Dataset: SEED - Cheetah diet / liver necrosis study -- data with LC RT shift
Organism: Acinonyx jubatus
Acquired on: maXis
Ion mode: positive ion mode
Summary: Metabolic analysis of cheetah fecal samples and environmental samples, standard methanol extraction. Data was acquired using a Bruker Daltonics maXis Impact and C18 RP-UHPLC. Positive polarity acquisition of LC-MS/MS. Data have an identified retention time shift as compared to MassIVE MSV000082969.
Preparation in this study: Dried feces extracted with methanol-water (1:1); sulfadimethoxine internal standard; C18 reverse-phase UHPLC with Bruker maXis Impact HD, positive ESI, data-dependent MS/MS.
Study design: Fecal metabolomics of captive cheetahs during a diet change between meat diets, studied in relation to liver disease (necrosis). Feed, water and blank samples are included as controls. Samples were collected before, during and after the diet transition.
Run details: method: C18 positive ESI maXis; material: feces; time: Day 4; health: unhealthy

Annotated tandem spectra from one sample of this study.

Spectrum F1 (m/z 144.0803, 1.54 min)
strong (>30%): 91.0538 [C7H7+ (loss of C3H3N)] 115.0539 [C9H7+ (loss of CH3N)] 117.0586 144.0798 [C10H10N+ (precursor)]
medium (5-30%): 90.0461 103.0534 [C8H7+ (loss of C2H3N)] 116.0587 118.0614 127.0542 [C10H7+ (loss of NH3)] 128.0494 [C9H6N+ (loss of CH4)] 142.0654
weak (<5%): 89.0374 [C7H5+ (loss of C3H5N)] 129.0567
-> Ion formula C10H10N+; adduct and structure open. Class: Indoles and derivatives. Confidence 1.00.

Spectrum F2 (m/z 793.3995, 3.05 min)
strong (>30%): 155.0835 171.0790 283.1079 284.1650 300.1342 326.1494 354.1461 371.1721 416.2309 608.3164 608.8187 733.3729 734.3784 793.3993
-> No annotation.

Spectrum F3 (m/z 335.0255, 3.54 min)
strong (>30%): 255.0678 [C15H11O4+ (loss of SO3)]
medium (5-30%): 199.0776 227.0728 256.0710
weak (<5%): 137.0239 [C7H5O3+ (loss of C8H6O4S)]
-> Ion C15H11O7S+, likely [M+H]+ of C15H10O7S; structure open. Class: Isoflavonoids. Confidence 0.98.
Structure candidates for C15H10O7S [M+H]+, most likely first: [3-(4-hydroxyphenyl)-4-oxochromen-7-yl] hydrogen sulfate, O=c1c(-c2ccc(O)cc2)coc2cc(OS(=O)(=O)O)ccc12, p=0.19; Daidzein 4'-sulfate, O=c1c(-c2ccc(OS(=O)(=O)O)cc2)coc2cc(O)ccc12, p=0.12; something else, p=0.69

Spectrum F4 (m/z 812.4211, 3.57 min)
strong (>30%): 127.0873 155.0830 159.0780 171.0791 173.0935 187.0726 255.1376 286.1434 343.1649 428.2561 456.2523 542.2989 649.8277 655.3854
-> Unknown.

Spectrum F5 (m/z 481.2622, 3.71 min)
strong (>30%): 85.0288 [C4H5O2+] 126.0222 [C2H8NO3S+] 231.1615 356.2462 [C19H34NO5+ (loss of C2H7NO3S)] 481.2608 [C21H41N2O8S+ (precursor)]
medium (5-30%): 120.0811 [C8H10N+] 143.1183 [C7H15N2O+] 149.1342 [C11H17+] 171.0776 [C7H11N2O3+] 213.1501 [C12H21O3+] 269.1759 [C15H25O4+] 302.1435 [C14H24NO4S+ (loss of C7H17NO4)] 355.2650 357.2472
-> Ion C21H41N2O8S+, likely [M+H]+ of C21H40N2O8S; structure open. Class: Fatty Acyls. Confidence 0.91.
Structure candidates for C21H40N2O8S [M+H]+, most likely first: C[N+](C)(C)CC(CC(=O)[O-])OC(=O)CCCCCCCCCCC(=O)NCCS(=O)(=O)O (in silico), p=0.22; something else, p=0.78

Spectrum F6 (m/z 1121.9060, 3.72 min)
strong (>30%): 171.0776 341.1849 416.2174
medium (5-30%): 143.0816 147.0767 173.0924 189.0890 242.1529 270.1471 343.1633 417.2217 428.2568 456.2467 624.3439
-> No confident match or formula.

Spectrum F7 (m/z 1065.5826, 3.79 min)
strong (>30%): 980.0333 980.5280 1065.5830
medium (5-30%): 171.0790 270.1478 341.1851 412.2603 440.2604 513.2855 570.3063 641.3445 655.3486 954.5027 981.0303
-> Not annotated.

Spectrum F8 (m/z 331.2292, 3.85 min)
strong (>30%): 143.0860 [C11H11+ (loss of C10H20O3)] 145.1031 147.1167 [C11H15+ (loss of C10H16O3)] 149.1340 157.1003 [C12H13+ (loss of C9H18O3)] 159.1182 [C12H15+ (loss of C9H16O3)] 161.0974 [C11H13O+ (loss of C10H18O2)] 175.1130 [C12H15O+ (loss of C9H16O2)] 253.1954 [C19H25+ (loss of C2H6O3)] 271.2081 [C19H27O+ (loss of C2H4O2)] 331.2297 [C21H31O3+ (precursor)]
medium (5-30%): 107.0862 [C8H11+] 295.2092 313.2208
-> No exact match. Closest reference: 7-hydroxy-1,4a-dimethyl-9-oxo-7-propan-2-yl-2,3,4,4b,5,6,10,10a-octahydrophenanthrene-1-carboxylic acid, CC(C)C1(O)C=C2C(=O)CC3C(C)(C(=O)O)CCCC3(C)C2CC1 ([M+H-H2O]+ 317.2111), shifted by +14.0157 (+CH2). Ion formula C21H31O3+. Treat the relationship as a lead only.

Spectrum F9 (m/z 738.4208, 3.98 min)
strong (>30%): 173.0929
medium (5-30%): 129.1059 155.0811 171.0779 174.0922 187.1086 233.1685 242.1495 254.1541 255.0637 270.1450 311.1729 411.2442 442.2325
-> Not annotated.

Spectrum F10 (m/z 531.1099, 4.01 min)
strong (>30%): 277.0493
medium (5-30%): 255.0691 274.0413 278.0525 283.0455 [C12H11O8+]
weak (<5%): 295.0593
-> Ion formula C30H20NaO8+; adduct and structure open. Confidence 0.99.

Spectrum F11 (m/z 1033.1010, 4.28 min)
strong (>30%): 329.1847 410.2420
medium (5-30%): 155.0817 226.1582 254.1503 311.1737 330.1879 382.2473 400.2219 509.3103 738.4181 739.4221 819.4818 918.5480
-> Not annotated.

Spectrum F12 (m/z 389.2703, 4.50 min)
strong (>30%): 197.1330 [C15H17+ (loss of C9H20O4)] 335.2376 [C24H31O+ (loss of 3 H2O)] 353.2496 [C24H33O2+ (loss of 2 H2O)]
medium (5-30%): 131.0862 [C10H11+] 145.1012 [C11H13+] 157.1017 [C12H13+] 159.1171 [C12H15+] 169.1010 [C13H13+] 173.1314 [C13H17+] 211.1492 [C16H19+ (loss of C8H18O4)] 225.1633 [C17H21+ (loss of C7H16O4)] 307.2429 [C23H31+ (loss of CH6O4)] 354.2551 371.2595 [C24H35O3+ (loss of H2O)]
-> Ion formula C24H37O4+; adduct and structure open. Class: Steroids and steroid derivatives. Confidence 0.99.

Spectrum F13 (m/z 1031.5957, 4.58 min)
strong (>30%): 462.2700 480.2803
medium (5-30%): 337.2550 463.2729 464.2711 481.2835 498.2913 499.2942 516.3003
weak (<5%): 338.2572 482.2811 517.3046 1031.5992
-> Ion formula C52H91N2O14S2+; adduct and structure open. Class: Steroids and steroid derivatives. Confidence 1.00.
Structure candidates for C26H45NO7S [2M+H]+, most likely first: Taurocholic acid, CC(CCC(=O)NCCS(=O)(=O)O)C1CCC2C3C(O)CC4CC(O)CCC4(C)C3CC(O)C12C, p=0.30; CC1CC(O)CC2CC(O)C3C(CC(O)C4(C)C(C(C)CCC(=O)NCCS(=O)(=O)O)CCC34)C12, p=0.03; something else, p=0.67

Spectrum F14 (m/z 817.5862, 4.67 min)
strong (>30%): 355.2653 [C24H35O2+] 373.2757 [C24H37O3+]
medium (5-30%): 337.2540 [C24H33O+] 356.2682 374.2791
weak (<5%): 357.2717 391.2858
-> Ion formula C48H81O10+; adduct and structure open. Class: Steroids and steroid derivatives. Confidence 1.00.
Structure candidates for C24H40O5 [2M+H]+, most likely first: cholic acid, CC(CCC(=O)O)C1CCC2C3C(O)CC4CC(O)CCC4(C)C3CC(O)C12C, p=0.30; something else, p=0.70

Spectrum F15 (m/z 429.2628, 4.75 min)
strong (>30%): 147.1168 [C11H15+] 247.1700 [C16H23O2+ (loss of C8H15NaO3)] 261.1860 [C17H25O2+ (loss of C7H13NaO3)] 355.2651 [C24H35O2+ (loss of H3NaO3)] 356.2682 373.2735 374.2780 411.2215 427.2471
medium (5-30%): 133.1019 [C10H13+] 159.1163 [C12H15+] 161.1341 [C12H17+] 213.1649 [C16H21+] 259.1718 [C17H23O2+ (loss of C7H15NaO3)]
-> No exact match. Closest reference: 6a,12a-Dihydroxylithocholic acid, CC(CCC(=O)O)C1CCC2C3CC(O)C4CC(O)CCC4(C)C3CC(O)C12C ([M+Na]+ 431.2768), shifted by -2.0157 (-H2). So [M+Na]+ of C24H38O5. The scaffold is a hypothesis.

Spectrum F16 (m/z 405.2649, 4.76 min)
strong (>30%): 185.1324 [C14H17+] 195.1163 [C15H15+] 197.1316 [C15H17+] 211.1494 [C16H19+ (loss of C8H18O5)] 305.2265 [C23H29+ (loss of CH8O5)] 323.2400 [C23H31O+ (loss of CH6O4)] 351.2331 [C24H31O2+ (loss of 3 H2O)] 369.2435 [C24H33O3+ (loss of 2 H2O)]
medium (5-30%): 145.1024 [C11H13+] 157.1032 159.1193 199.1501 [C15H19+] 333.2195 [C24H29O+ (loss of H8O4)] 353.2540
-> Formula C24H36O5, ion [M+H]+. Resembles 3a-7,12-diketo-cholanic-acid (CC(CCC(=O)O)C1CCC2C3C(=O)CC4CC(O)CCC4(C)C3CC(=O)C12C) but not peak for peak; possibly an isomer. Class: Lipids and lipid-like molecules / Steroids and steroid derivatives.

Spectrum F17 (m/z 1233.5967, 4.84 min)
strong (>30%): 109.0288 [C6H5O2+] 169.0497 [C8H9O4+] 229.0715 [C10H13O6+] 289.0919 [C12H17O8+] 439.3590 [C30H47O2+]
medium (5-30%): 127.0391 [C6H7O3+] 141.0186 [C6H5O4+] 163.0618 [C6H11O5+] 170.0545 421.1313 421.3503 440.3599 457.3704 [C30H49O3+] 458.3730
-> Ion formula C59H93O27+; adduct and structure open. Class: Organooxygen compounds. Confidence 0.97.

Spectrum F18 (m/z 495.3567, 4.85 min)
strong (>30%): 170.0930 [C7H12N3O2+] 241.1299 [C10H17N4O3+] 477.3445 [C26H45N4O4+ (loss of H2O)] 495.3558 [C26H47N4O5+ (precursor)]
medium (5-30%): 109.0778 [C6H9N2+] 126.1024 [C6H12N3+] 197.1408 224.1032 [C10H14N3O3+] 242.1351 355.2630 [C24H35O2+ (loss of C2H12N4O3)] 433.3543 [C25H45N4O2+ (loss of CH2O3)] 478.3520
weak (<5%): 153.0651 [C7H9N2O2+] 224.0769
-> Ion C26H47N4O5+, likely [M+H]+ of C26H46N4O5; structure open. Confidence 0.96.
Structure candidates for C26H46N4O5 [M+H]+, most likely first: CCCCCCCCCCCCCC(O)CC(=O)NCCC(=O)NC(Cc1cncn1C)C(=O)O (in silico), p=0.06; Cn1cncc1CC(NC(=O)CCNC(=O)CCCCCCCCCCCCCCCO)C(=O)O (in silico), p=0.04; something else, p=0.90

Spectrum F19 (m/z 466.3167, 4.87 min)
strong (>30%): 158.0817 [C7H12NO3+] 209.1339 [C16H17+] 227.1446 [C16H19O+] 319.2422 [C24H31+ (loss of C2H13NO6)] 337.2535 [C24H33O+ (loss of C2H11NO5)] 412.2856 [C26H38NO3+ (loss of 3 H2O)] 413.2905
medium (5-30%): 159.1178 [C12H15+] 171.1169 [C13H15+] 199.1495 [C15H19+] 211.1489 [C16H19+] 213.1657 [C16H21+] 227.1806 [C17H23+] 338.2569
-> Level 3: C26H43NO6 | [M+H]+ | glycocholic acid or isomer | CC(CCC(=O)NCC(=O)O)C1CCC2C3C(O)CC4CC(O)CCC4(C)C3CC(O)C12C. Class: Lipids and lipid-like molecules > Steroids and steroid derivatives.

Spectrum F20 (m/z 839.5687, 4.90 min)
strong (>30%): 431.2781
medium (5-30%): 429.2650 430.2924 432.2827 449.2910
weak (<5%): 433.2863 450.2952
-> Ion formula C48H80NaO10+; adduct and structure open. Class: Steroids and steroid derivatives. Confidence 1.00.

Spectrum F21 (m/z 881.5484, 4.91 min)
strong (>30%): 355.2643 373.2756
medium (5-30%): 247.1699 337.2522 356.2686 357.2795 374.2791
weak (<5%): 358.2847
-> Unknown.

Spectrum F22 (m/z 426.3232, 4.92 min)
strong (>30%): 353.2500 355.2647 [C24H35O2+ (loss of H9NO3)] 356.2680
medium (5-30%): 133.1014 [C10H13+] 145.1027 [C11H13+] 147.1170 [C11H15+] 159.1164 [C12H15+] 161.1321 [C12H17+] 185.1317 [C14H17+] 213.1628 [C16H21+] 247.1710 337.2535 [C24H33O+ (loss of H11NO4)] 371.2608 373.2751 [C24H37O3+ (loss of 2 H2O + NH3)]
-> cholic acid, CC(CCC(=O)O)C1CCC2C3C(O)CC4CC(O)CCC4(C)C3CC(O)C12C or a close isomer (C24H40O5, [M+NH4]+). Class: Steroids and steroid derivatives. Confidence 0.95.
Structure candidates for C24H40O5 [M+NH4]+, most likely first: cholic acid, CC(CCC(=O)O)C1CCC2C3C(O)CC4CC(O)CCC4(C)C3CC(O)C12C, p=0.43; Muricholic acid, CC(CCC(=O)O)C1CCC2C3C(O)C(O)C4CC(O)CCC4(C)C3CCC12C, p=0.10; CC(CCC(=O)O)C1C(O)CC2C3C(O)CC4CCCCC4(C)C3CC(O)C21C, p=0.07; CC(CCC(=O)O)C1CC(O)C2C3CCC4CC(O)CCC4(C)C3C(O)CC12C, p=0.05; 1,3,12-Trihydroxycholan-24-oic acid, CC(CCC(=O)O)C1CCC2C3CCC4CC(O)CC(O)C4(C)C3CC(O)C12C, p=0.04; something else, p=0.31

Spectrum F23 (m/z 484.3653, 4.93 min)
strong (>30%): 484.3655 [C27H50NO6+ (precursor)]
medium (5-30%): 81.0715 [C6H9+] 85.0287 [C4H5O2+] 95.0855 [C7H11+] 109.1014 [C8H13+] 121.1016 [C9H13+] 123.1154 [C9H15+] 135.1173 [C10H15+] 144.1023 [C7H14NO2+] 153.1279 [C10H17O+] 201.1652 [C15H21+]
weak (<5%): 105.0676 107.0865 [C8H11+] 321.2087
-> Fragments are those of a acylcarnitine. Mass fits CAR 20:2;O2, C27H49NO6, as [M+H]+. Only the carbons, unsaturation and extra oxygens of the chain are known.

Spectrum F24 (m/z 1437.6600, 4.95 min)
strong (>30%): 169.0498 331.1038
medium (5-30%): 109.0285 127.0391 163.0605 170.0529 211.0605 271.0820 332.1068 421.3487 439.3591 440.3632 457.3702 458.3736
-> Level 2: soyasaponin Ab | C67H104O33 | [M+H]+ | CC(=O)OCC1OC(OC2C(O)COC(OC3C(O)C(C)(C)CC4C5=CCC6C7(C)CCC(OC8OC(C(=O)O)C(O)C(O)C8OC8OC(CO)C(O)C(O)C8OC8OC(CO)C(O)C(O)C8O)C(C)(CO)C7CCC6(C)C5(C)CCC43C)C2O)C(OC(C)=O)C(OC(C)=O)C1OC(C)=O No standard was run, so an isomer is possible. Class: Lipids and lipid-like molecules > Prenol lipids.

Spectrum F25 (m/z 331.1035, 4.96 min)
strong (>30%): 109.0287 [C6H5O2+] 127.0395 [C6H7O3+]
medium (5-30%): 81.0329 [C5H5O+] 97.0293 [C5H5O2+] 99.0440 [C5H7O2+] 169.0492 [C8H9O4+ (loss of C6H10O5)] 183.1176 209.1315 227.1481
weak (<5%): 85.0272 203.1095 235.1463 317.2301
-> Ion formula C14H19O9+; adduct and structure open. Class: Carboxylic acids and derivatives. Confidence 1.00.
Structure candidates for C14H20O10 [M+H-H2O]+, most likely first: CC(=O)OCC1OC(O)C(OC(C)=O)C(OC(C)=O)C1OC(C)=O, p=0.18; something else, p=0.82

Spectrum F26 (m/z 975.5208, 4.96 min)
strong (>30%): 163.0598 [C6H11O5+] 421.3490 439.3587 [C30H47O2+] 457.3687 [C30H49O3+] 458.3729
medium (5-30%): 127.0402 [C6H7O3+] 141.0187 [C6H5O4+] 145.0496 [C6H9O4+] 169.0510 [C8H9O4+] 203.1789 [C15H23+] 219.1758 [C15H23O+] 422.3510 440.3622 615.3939
-> Ion C48H79O20+, likely [M+H]+ of C48H78O20; structure open. Confidence 0.95.

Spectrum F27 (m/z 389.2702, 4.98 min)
strong (>30%): 157.1014 [C12H13+] 197.1328 [C15H17+ (loss of C9H20O4)] 227.1437 [C16H19O+ (loss of C8H18O3)] 317.2276 [C24H29+ (loss of H8O4)] 335.2380 [C24H31O+ (loss of 3 H2O)] 353.2487 [C24H33O2+ (loss of 2 H2O)]
medium (5-30%): 133.1010 [C10H13+] 143.0857 [C11H11+] 145.1015 [C11H13+] 209.1332 [C16H17+ (loss of C8H20O4)] 225.1643 [C17H21+ (loss of C7H16O4)] 245.1542 [C16H21O2+ (loss of C8H16O2)] 354.2522 371.2595 [C24H35O3+ (loss of H2O)]
-> Ion formula C24H37O4+; adduct and structure open. Class: Steroids and steroid derivatives. Confidence 1.00.

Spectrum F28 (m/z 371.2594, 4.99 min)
strong (>30%): 197.1331 [C15H17+ (loss of C9H18O3)] 211.1491 [C16H19+ (loss of C8H16O3)] 227.1425 [C16H19O+ (loss of C8H16O2)] 335.2384 [C24H31O+ (loss of 2 H2O)] 353.2496 [C24H33O2+ (loss of H2O)] 371.2590 [C24H35O3+ (precursor)]
medium (5-30%): 133.1018 [C10H13+] 143.0855 [C11H11+] 145.1015 [C11H13+] 157.1008 [C12H13+] 159.1176 [C12H15+] 183.1174 [C14H15+ (loss of C10H20O3)] 185.1325 [C14H17+ (loss of C10H18O3)] 199.1480 [C15H19+ (loss of C9H16O3)]
-> Ion formula C24H35O3+; adduct and structure open. Class: Steroids and steroid derivatives. May be an in-source fragment. Confidence 1.00.

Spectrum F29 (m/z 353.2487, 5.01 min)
strong (>30%): 143.0850 [C11H11+] 145.1014 [C11H13+] 157.1015 [C12H13+ (loss of C12H20O2)] 183.1174 [C14H15+ (loss of C10H18O2)] 185.1329 [C14H17+ (loss of C10H16O2)] 199.1491 [C15H19+ (loss of C9H14O2)] 209.1329 [C16H17+ (loss of C8H16O2)] 225.1645 [C17H21+ (loss of C7H12O2)] 235.1479 [C18H19+ (loss of C6H14O2)] 243.1399 [C16H19O2+ (loss of C8H14)] 245.1541 [C16H21O2+ (loss of C8H12)] 253.1597 [C18H21O+ (loss of C6H12O)] 297.1857 [C20H25O2+ (loss of C4H8)] 353.2468 [C24H33O2+ (precursor)]
-> Ion formula C24H33O2+; adduct and structure open. Class: Steroids and steroid derivatives. May be an in-source fragment. Confidence 1.00.

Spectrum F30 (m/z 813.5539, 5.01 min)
strong (>30%): 353.2485 [C24H33O2+] 371.2593 [C24H35O3+] 389.2704 [C24H37O4+] 407.2811 [C24H39O5+]
medium (5-30%): 243.1381 [C16H19O2+] 271.1714 [C18H23O2+] 307.2448 335.2375 [C24H31O+] 354.2522 355.2584 372.2621 390.2737 408.2845
weak (<5%): 336.2375
-> Ion formula C48H77O10+; adduct and structure open. Class: Steroids and steroid derivatives. Confidence 1.00.
